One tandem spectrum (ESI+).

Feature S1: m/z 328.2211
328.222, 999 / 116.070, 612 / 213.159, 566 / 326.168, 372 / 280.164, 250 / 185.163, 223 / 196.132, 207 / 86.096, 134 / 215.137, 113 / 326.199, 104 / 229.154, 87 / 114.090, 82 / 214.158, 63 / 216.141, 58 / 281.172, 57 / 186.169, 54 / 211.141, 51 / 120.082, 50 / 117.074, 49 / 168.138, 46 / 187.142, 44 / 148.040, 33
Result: Likely formula C16H29N3O4 ([M+H]+, ion C16H30N3O4+). Retention time: 2.1 min.
Peak formulas, by exact mass: 86.096: C5H12N+; 114.090: C6H12NO+; 116.070: C5H10NO2+; 120.082: C8H10N+; 148.040: C8H6NO2+; 168.138: C10H18NO+; 185.163: C10H21N2O+; 187.142: C9H19N2O2+; 196.132: C11H18NO2+; 213.159: C11H21N2O2+; 214.158: C15H20N+; 215.137: C10H19N2O3+; 229.154: C11H21N2O3+; 280.164: C14H22N3O3+; 328.222: C16H30N3O4+ precursor

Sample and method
Species: Mus musculus
MS platform: maXis
Run details: health: FVB, NASH driven HCC; strain: FVB; extract: ethanol-water (9:1); method: reverse phase C18, ESI positive, maXis Impact HD; antibiotics: none; time: 5 months; treatment: high-fat diet; material: feces
Project: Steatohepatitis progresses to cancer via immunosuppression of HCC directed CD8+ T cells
